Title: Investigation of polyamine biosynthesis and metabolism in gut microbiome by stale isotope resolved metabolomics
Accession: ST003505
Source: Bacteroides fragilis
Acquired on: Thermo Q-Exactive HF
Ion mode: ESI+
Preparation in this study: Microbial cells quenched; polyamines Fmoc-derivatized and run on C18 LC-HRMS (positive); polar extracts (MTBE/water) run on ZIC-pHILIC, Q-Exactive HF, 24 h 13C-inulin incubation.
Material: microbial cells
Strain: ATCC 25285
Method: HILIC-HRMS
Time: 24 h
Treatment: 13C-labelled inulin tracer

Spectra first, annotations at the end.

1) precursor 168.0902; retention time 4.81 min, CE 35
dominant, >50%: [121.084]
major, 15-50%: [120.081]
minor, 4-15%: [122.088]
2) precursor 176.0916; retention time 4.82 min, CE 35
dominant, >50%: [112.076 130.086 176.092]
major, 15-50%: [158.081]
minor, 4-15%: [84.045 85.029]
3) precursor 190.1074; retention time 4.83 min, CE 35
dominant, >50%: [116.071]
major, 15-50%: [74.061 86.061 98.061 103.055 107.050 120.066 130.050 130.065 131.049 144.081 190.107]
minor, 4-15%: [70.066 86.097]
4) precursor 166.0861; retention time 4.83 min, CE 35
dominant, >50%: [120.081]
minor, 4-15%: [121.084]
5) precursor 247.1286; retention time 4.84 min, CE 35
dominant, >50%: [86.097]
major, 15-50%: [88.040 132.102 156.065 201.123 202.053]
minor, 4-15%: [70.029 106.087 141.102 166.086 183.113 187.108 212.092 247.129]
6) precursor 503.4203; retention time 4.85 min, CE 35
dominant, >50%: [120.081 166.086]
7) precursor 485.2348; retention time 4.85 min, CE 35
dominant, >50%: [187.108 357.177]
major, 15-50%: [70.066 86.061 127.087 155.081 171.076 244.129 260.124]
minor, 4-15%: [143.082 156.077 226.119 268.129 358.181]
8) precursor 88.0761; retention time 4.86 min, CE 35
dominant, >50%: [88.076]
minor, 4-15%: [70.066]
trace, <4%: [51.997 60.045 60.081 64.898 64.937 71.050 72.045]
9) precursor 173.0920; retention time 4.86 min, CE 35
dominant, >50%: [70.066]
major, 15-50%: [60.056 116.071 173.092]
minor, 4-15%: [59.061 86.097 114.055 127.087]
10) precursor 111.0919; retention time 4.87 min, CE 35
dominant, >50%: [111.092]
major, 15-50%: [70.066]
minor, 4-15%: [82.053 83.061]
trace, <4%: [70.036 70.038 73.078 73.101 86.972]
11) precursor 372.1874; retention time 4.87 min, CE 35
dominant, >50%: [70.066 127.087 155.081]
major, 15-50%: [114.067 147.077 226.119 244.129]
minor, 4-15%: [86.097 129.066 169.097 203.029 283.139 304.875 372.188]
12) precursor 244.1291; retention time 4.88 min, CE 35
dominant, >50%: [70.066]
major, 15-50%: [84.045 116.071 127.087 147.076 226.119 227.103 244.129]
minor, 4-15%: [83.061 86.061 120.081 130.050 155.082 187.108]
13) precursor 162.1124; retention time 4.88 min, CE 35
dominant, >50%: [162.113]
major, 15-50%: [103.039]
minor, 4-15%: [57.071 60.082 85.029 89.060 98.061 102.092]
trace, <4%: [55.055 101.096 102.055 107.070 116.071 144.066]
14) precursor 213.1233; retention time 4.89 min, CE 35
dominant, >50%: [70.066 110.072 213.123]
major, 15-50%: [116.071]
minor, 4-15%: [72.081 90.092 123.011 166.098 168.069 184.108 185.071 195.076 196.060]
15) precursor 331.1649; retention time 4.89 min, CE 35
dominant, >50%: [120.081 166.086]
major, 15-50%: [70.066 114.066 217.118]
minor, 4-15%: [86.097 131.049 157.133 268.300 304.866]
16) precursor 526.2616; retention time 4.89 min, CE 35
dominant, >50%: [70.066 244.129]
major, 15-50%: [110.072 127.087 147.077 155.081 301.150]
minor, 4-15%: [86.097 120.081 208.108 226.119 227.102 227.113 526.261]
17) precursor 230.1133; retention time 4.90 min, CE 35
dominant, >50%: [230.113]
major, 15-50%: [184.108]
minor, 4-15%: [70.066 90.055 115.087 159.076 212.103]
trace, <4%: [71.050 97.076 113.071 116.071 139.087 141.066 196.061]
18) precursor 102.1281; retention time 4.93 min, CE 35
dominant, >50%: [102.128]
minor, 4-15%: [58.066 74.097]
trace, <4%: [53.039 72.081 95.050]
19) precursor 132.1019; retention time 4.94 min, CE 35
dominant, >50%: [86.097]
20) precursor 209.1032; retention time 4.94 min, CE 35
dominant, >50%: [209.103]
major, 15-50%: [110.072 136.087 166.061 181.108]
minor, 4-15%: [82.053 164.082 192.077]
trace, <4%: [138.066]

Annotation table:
1 (168.0902): Unknown.
2 (176.0916): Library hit: CCNC(CCC(=O)O)C(=O)O; C7H13NO4; [M+H]+.
Peak assignments: 84.045: C4H6NO+; 85.029: C4H5O2+; 112.076: C6H10NO+; 130.086: C6H12NO2+; 158.081: C7H12NO3+; 176.092: C7H14NO4+ (precursor)
3 (190.1074): Ion formula C8H16NO4+; adduct and structure open. Confidence 1.00.
Peak assignments: 70.066: C4H8N+; 74.061: C3H8NO+; 86.061: C4H8NO+; 86.097: C5H12N+; 98.061: C5H8NO+; 107.050: C7H7O+; 116.071: C5H10NO2+; 120.066: C4H10NO3+; 130.050: C5H8NO3+; 190.107: C8H16NO4+ (precursor)
4 (166.0861): Phenylalanine, C9H11NO2, [M+H]+, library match (level 2). SMILES NC(Cc1ccccc1)C(=O)O Co-elutes with 6, which gives this ion as a fragment: possibly formed in the source.
Peak assignments: 120.081: C8H10N+
5 (247.1286): Ion C10H19N2O5+, likely [M+H]+ of C10H18N2O5; structure open. Confidence 0.96.
Candidates for C10H18N2O5 [M+H]+, with the chance of each: 0.14 Asp-Ile, CCC(C)C(NC(=O)C(N)CC(=O)O)C(=O)O; 0.04 aspartylleucine, CC(C)CC(NC(=O)C(N)CC(=O)O)C(=O)O; 0.82 none of these
Peak assignments: 70.029: C3H4NO+; 86.097: C5H12N+; 88.040: C3H6NO2+; 106.087: C4H12NO2+; 132.102: C6H14NO2+; 141.102: C7H13N2O+; 156.065: C7H10NO3+; 166.086: C9H12NO2+; 183.113: C9H15N2O2+; 187.108: C8H15N2O3+; 201.123: C9H17N2O3+; 212.092: C10H14NO4+; 247.129: C10H19N2O5+ (precursor)
6 (503.4203): Ion C31H55N2O3+, likely [M+NH4]+ of C31H51NO3; structure open.
Peak assignments: 120.081: C8H10N+; 166.086: C9H12NO2+
7 (485.2348): Ion C20H33N6O8+, likely [M+H]+ of C20H32N6O8; structure open. Class: Polypeptides.
Peak assignments: 70.066: C4H8N+; 86.061: C4H8NO+; 127.087: C6H11N2O+; 143.082: C6H11N2O2+; 155.081: C7H11N2O2+; 156.077: C6H10N3O2+; 171.076: C7H11N2O3+; 187.108: C8H15N2O3+; 226.119: C10H16N3O3+; 244.129: C10H18N3O4+; 260.124: C10H18N3O5+; 268.129: C12H18N3O4+; 357.177: C15H25N4O6+
8 (88.0761): Ion formula C4H10NO+; adduct and structure open. Confidence 0.91.
Candidates for C4H9NO [M+H]+, with the chance of each: 0.04 3-methylazetidin-2-ol, CC1CNC1O; 0.04 3-aminobut-3-en-2-ol, C=C(N)C(C)O; 0.04 2-(1-Aziridinyl)ethanol, OCCN1CC1; 0.04 2-aminobut-3-en-2-ol, C=CC(C)(N)O; 0.84 none of these
Peak assignments: 60.045: C2H6NO+; 60.081: C3H10N+; 70.066: C4H8N+; 71.050: C4H7O+; 72.045: C3H6NO+; 88.076: C4H10NO+ (precursor)
9 (173.0920): [M+H]+ of C7H12N2O3: Glycyl-L-proline, NCC(=O)N1CCCC1C(=O)O, or an isomer much like it. Confidence 0.91.
Candidates for C7H12N2O3 [M+H]+, with the chance of each: 0.91 Glycyl-L-proline, NCC(=O)N1CCCC1C(=O)O; 0.09 none of these
Peak assignments: 59.061: C2H7N2+; 70.066: C4H8N+; 86.097: C5H12N+; 114.055: C5H8NO2+; 116.071: C5H10NO2+; 127.087: C6H11N2O+; 173.092: C7H13N2O3+ (precursor)
10 (111.0919): Ion formula C6H11N2+; adduct and structure open. Confidence 1.00.
Peak assignments: 70.066: C4H8N+; 83.061: C4H7N2+; 111.092: C6H11N2+ (precursor)
11 (372.1874): Ion C15H26N5O6+, likely [M+H]+ of C15H25N5O6; structure open. Class: Polypeptides.
Candidates for C15H25N5O6 [M+H]+, with the chance of each: 0.47 CC(NC(=O)CNC(=O)C(C)NC(=O)C1CCCN1C(=O)CN)C(=O)O; 0.53 none of these
Peak assignments: 70.066: C4H8N+; 86.097: C5H12N+; 114.067: C4H8N3O+; 127.087: C6H11N2O+; 129.066: C5H9N2O2+; 147.077: C5H11N2O3+; 155.081: C7H11N2O2+; 169.097: C8H13N2O2+; 226.119: C10H16N3O3+; 244.129: C10H18N3O4+; 372.188: C15H26N5O6+ (precursor)
12 (244.1291): Ion formula C10H18N3O4+; adduct and structure open.
Peak assignments: 70.066: C4H8N+; 83.061: C4H7N2+; 84.045: C4H6NO+; 86.061: C4H8NO+; 116.071: C5H10NO2+; 120.081: C8H10N+; 127.087: C6H11N2O+; 130.050: C5H8NO3+; 147.076: C5H11N2O3+; 155.082: C7H11N2O2+; 187.108: C8H15N2O3+; 226.119: C10H16N3O3+; 227.103: C10H15N2O4+; 244.129: C10H18N3O4+ (precursor)
13 (162.1124): Ion formula C7H16NO3+; adduct and structure open. Confidence 1.00.
Peak assignments: 55.055: C4H7+; 57.071: C4H9+; 60.082: C3H10N+; 85.029: C4H5O2+; 89.060: C4H9O2+; 98.061: C5H8NO+; 101.096: C6H13O+; 102.055: C4H8NO2+; 102.092: C5H12NO+; 103.039: C4H7O3+; 107.070: C4H11O3+; 116.071: C5H10NO2+; 162.113: C7H16NO3+ (precursor)
14 (213.1233): Ion C10H17N2O3+, likely [M+H]+ of C10H16N2O3; structure open. Confidence 0.97.
Candidates for C10H16N2O3 [M+H]+, with the chance of each: 0.44 Pro-Pro, O=C(O)C1CCCN1C(=O)C1CCCN1; 0.56 none of these
Peak assignments: 70.066: C4H8N+; 72.081: C4H10N+; 90.092: C4H12NO+; 116.071: C5H10NO2+; 213.123: C10H17N2O3+ (precursor)
15 (331.1649): No confident match or formula.
16 (526.2616): Ion C22H36N7O8+, likely [M+H]+ of C22H35N7O8; structure open. Class: Polypeptides. Confidence 0.99.
Peak assignments: 70.066: C4H8N+; 86.097: C5H12N+; 110.072: C5H8N3+; 120.081: C8H10N+; 127.087: C6H11N2O+; 147.077: C5H11N2O3+; 155.081: C7H11N2O2+; 208.108: C10H14N3O2+; 226.119: C10H16N3O3+; 227.102: C10H15N2O4+; 227.113: C8H19O7+; 244.129: C10H18N3O4+; 301.150: C10H19N7O4+•; 526.261: C22H36N7O8+ (precursor)
17 (230.1133): Ion formula C9H16N3O4+; adduct and structure open.
Peak assignments: 70.066: C4H8N+; 71.050: C4H7O+; 90.055: C3H8NO2+; 97.076: C5H9N2+; 113.071: C5H9N2O+; 115.087: C5H11N2O+; 116.071: C5H10NO2+; 139.087: C7H11N2O+; 141.066: C6H9N2O2+; 159.076: C6H11N2O3+; 184.108: C8H14N3O2+; 212.103: C9H14N3O3+; 230.113: C9H16N3O4+ (precursor)
18 (102.1281): Ion formula C6H16N+; adduct and structure open. Confidence 0.92.
Candidates for C6H15N [M+H]+, with the chance of each: 0.41 Triethylamine, CCN(CC)CC; 0.22 hexylamine, CCCCCCN; 0.37 none of these
Peak assignments: 58.066: C3H8N+; 72.081: C4H10N+; 74.097: C4H12N+; 102.128: C6H16N+ (precursor)
19 (132.1019): Ion formula C6H14NO2+; adduct and structure open. May be an in-source fragment.
Peak assignments: 86.097: C5H12N+
20 (209.1032): Ion formula C9H13N4O2+; adduct and structure open. Class: Carboxylic acids and derivatives.
Peak assignments: 110.072: C5H8N3+; 136.087: C7H10N3+; 138.066: C6H8N3O+; 164.082: C8H10N3O+; 166.061: C7H8N3O2+; 181.108: C8H13N4O+; 192.077: C9H10N3O2+; 209.103: C9H13N4O2+ (precursor)
